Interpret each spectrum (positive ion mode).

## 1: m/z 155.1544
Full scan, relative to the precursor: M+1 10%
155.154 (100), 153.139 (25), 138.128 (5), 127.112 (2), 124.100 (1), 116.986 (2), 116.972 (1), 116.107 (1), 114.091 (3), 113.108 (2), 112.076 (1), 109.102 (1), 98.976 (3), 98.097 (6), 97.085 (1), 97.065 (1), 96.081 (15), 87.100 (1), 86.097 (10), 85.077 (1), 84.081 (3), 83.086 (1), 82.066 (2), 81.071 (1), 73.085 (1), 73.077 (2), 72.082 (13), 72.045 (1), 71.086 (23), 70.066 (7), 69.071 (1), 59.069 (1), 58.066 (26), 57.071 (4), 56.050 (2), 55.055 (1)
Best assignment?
Assigned ions: 96.081 C6H10N+, 72.082 C4H10N+, 71.086 C5H11+, 58.066 C3H8N+. Ion formula C9H19N2+; adduct and structure open. Estimated probability 0.98. Retention 25 s. Energy setting: 30.

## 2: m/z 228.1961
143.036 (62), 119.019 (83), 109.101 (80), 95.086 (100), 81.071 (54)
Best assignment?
Ion formula C13H26NO2+; adduct and structure open. Estimated probability 0.91. Retention 26 s. Energy setting: 30.

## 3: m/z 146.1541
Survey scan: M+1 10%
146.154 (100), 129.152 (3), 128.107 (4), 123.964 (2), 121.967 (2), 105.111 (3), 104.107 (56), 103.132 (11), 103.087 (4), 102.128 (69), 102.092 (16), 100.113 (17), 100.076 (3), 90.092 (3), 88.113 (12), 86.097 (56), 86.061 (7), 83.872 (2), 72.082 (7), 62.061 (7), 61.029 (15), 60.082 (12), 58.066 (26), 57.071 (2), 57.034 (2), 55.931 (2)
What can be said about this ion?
Ion formula C8H20NO+; adduct and structure open. Likely class: Organonitrogen compounds. Estimated probability 0.93. Retention 27 s. Energy setting: 30.

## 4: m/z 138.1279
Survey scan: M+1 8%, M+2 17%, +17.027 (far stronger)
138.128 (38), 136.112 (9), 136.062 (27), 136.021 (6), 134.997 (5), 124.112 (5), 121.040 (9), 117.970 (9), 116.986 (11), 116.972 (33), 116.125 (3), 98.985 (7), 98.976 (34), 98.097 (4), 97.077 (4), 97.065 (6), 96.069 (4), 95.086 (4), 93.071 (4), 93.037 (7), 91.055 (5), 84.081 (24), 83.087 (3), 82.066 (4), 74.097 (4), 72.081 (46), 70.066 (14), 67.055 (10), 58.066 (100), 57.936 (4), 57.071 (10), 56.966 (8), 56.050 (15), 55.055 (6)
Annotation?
Assigned ions: 84.081 C5H10N+, 72.081 C4H10N+, 58.066 C3H8N+. Ion formula C9H16N+; adduct and structure open. Estimated probability 0.90. Retention 36 s. Energy setting: 30.

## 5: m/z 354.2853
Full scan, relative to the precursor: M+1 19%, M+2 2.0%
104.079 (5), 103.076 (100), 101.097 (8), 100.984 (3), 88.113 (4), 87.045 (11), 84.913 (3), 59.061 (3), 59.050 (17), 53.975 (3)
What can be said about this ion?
Assigned ions: 103.076 C5H11O2+, 87.045 C4H7O2+, 59.050 C3H7O+. Likely formula C17H36O6 ([M+NH4]+, ion C17H40NO6+). Estimated probability 0.92. Retention 39 s. Energy setting: 30.
Chance of each structure for C17H36O6 [M+NH4]+: CCCCOCCOCCOCOCCOCCOCCCC 40%; none of these 60%

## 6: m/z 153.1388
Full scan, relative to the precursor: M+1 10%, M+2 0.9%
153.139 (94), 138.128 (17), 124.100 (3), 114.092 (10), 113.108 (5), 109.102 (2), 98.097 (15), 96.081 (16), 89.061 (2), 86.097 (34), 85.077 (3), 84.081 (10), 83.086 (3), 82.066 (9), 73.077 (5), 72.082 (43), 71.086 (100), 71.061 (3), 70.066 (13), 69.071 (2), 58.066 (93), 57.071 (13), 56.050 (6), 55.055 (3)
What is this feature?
Ion formula C9H17N2+; adduct and structure open. Estimated probability 0.99. Retention 42 s. Energy setting: 30.

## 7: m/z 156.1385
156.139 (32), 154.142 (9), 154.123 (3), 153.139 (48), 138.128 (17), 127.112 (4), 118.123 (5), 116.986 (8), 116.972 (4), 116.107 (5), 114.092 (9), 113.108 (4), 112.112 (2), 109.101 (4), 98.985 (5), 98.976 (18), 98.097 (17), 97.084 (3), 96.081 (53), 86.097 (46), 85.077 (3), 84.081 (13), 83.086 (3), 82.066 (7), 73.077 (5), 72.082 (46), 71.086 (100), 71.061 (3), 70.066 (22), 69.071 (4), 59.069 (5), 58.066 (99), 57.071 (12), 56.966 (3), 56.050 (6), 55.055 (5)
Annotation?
Fragment formulas: 96.081 C6H10N+, 86.097 C5H12N+, 72.082 C4H10N+, 71.086 C5H11+, 70.066 C4H8N+, 58.066 C3H8N+. Likely formula C9H17NO ([M+H]+, ion C9H18NO+). Estimated probability 0.93. Retention 42 s. Energy setting: 30.

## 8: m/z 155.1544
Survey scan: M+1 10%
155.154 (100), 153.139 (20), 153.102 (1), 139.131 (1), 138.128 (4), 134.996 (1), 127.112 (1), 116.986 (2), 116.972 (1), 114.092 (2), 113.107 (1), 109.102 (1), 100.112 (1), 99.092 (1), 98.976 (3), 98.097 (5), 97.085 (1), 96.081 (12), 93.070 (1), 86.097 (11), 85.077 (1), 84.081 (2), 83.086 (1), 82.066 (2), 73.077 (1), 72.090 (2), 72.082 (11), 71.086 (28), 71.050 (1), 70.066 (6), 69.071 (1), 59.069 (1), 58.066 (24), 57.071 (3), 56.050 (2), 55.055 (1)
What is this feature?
Ion formula C9H19N2+; adduct and structure open. Estimated probability 0.98. Retention 48 s. Energy setting: 30.

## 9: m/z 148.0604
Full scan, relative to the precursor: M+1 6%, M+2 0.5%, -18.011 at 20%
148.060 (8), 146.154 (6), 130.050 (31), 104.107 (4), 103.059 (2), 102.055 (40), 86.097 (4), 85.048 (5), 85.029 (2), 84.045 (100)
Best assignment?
[M+H]+ of glutamic acid (C5H9NO4); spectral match. NC(CCC(=O)O)C(=O)O. (Carboxylic acids and derivatives). Retention 52 s. Energy setting: 30.

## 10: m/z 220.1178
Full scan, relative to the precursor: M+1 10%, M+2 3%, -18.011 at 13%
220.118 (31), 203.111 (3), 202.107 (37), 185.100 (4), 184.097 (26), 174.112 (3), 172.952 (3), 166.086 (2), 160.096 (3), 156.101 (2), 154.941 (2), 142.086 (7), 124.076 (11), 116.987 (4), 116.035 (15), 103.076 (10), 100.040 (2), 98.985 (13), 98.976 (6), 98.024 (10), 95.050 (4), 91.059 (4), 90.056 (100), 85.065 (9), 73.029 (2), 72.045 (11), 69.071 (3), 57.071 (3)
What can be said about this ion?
Main product ions: 202.107 C9H16NO4+, 184.097 C9H14NO3+, 90.056 C3H8NO2+. [M+H]+ of pantothenic acid (C9H17NO5); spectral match. CC(C)(CO)C(O)C(=O)NCCC(=O)O. Class: Organic oxygen compounds / Organooxygen compounds. Retention 54 s. Energy setting: 30.

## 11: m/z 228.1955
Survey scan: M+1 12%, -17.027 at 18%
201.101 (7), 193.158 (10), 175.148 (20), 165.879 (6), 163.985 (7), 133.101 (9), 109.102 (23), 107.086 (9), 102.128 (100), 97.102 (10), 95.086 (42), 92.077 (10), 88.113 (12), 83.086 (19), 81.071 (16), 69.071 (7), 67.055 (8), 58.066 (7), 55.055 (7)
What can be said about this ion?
Fragments: 175.148 C13H19+, 109.102 C8H13+, 95.086 C7H11+, 83.086 C6H11+. Ion formula C13H26NO2+; adduct and structure open. Estimated probability 0.99. Retention 55 s. Energy setting: 30.

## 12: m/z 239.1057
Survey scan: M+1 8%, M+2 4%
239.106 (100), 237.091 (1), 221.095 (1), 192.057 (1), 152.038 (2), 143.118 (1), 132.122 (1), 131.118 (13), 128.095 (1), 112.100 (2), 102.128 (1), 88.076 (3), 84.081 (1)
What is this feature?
Fragments: 152.038 C4H10NO3S+, 131.118 C6H15N2O+, 88.076 C4H10NO+, 84.081 C5H10N+. Level 3: C8H18N2O4S | [M+H]+ | 4-(2-Hydroxyethyl)-1-piperazineethanesulfonic acid or isomer | O=S(=O)([O-])CCN1CC[NH+](CCO)CC1. Retention 55 s. Energy setting: 30.

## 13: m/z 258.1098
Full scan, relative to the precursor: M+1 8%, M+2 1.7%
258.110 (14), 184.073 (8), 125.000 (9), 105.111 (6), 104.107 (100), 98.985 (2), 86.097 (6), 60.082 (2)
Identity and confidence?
Neutral losses: C3H6O2 (methyl acetate or propionic acid) to 184.073. Diagnostic: 184.073 phosphocholine head group, 104.107 choline. Level 2: Glycero-3-phosphocholine | C8H21NO6P | [M]+ | C[N+](C)(C)CCOP(=O)(O)OCC(O)CO Isomers are not excluded. Class: Lipids and lipid-like molecules / Glycerophospholipids. Retention 56 s. Energy setting: 30.

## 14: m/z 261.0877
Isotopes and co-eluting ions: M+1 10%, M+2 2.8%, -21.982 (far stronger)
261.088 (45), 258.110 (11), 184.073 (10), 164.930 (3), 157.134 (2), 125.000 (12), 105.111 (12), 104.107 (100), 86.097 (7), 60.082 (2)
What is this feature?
[M+Na]+ of C8H18N2O4S: 4-(2-Hydroxyethyl)-1-piperazineethanesulfonic acid, O=S(=O)(O)CCN1CCN(CCO)CC1. Likely class: Diazinanes. This ion alone may not settle the call. Estimated probability 0.91. Retention 56 s. Energy setting: 30.

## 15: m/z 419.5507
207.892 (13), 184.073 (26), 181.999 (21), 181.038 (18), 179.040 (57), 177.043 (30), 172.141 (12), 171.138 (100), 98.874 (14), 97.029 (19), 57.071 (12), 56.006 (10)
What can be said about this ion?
No confident match or formula. Retention 57 s. Energy setting: 30.

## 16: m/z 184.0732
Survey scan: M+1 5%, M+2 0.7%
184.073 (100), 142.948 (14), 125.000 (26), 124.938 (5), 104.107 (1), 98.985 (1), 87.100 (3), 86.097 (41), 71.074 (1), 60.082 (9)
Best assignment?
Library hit: Phosphocholine; C5H15NO4P; [M]+; C[N+](C)(C)CCOP(=O)(O)O. Compound class: Organic nitrogen compounds / Organonitrogen compounds. Possibly an in-source product of scan 15. Retention 57 s. Energy setting: 30.

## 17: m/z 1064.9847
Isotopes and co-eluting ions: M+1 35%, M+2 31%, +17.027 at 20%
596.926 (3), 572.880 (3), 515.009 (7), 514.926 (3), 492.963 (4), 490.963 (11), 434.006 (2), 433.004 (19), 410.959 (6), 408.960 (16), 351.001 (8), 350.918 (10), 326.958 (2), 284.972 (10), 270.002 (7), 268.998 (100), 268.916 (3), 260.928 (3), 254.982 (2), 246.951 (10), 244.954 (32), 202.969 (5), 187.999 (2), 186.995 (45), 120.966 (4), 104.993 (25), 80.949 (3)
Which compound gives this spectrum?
Unassigned. Retention 65 s. Energy setting: 30.

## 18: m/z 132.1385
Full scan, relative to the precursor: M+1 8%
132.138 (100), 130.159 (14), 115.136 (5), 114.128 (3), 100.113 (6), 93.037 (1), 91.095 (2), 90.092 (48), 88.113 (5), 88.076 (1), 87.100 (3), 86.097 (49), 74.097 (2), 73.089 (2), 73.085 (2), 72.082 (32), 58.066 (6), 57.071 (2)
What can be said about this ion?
Ion formula C7H18NO+; adduct and structure open. Likely class: Organonitrogen compounds. Estimated probability 0.99. Retention 82 s. Energy setting: 30.

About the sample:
Species: Homo sapiens
Instrument: Thermo Q Exactive Orbitrap
This injection: strain: K562; material: cultured cells; genotype: IFITM3 overexpression; chromatography: Reversed phase; ACQUITY UPLC HSS T3 (150 x 2.1mm,1.8um); group: K562 Oe-IFITM3
Title: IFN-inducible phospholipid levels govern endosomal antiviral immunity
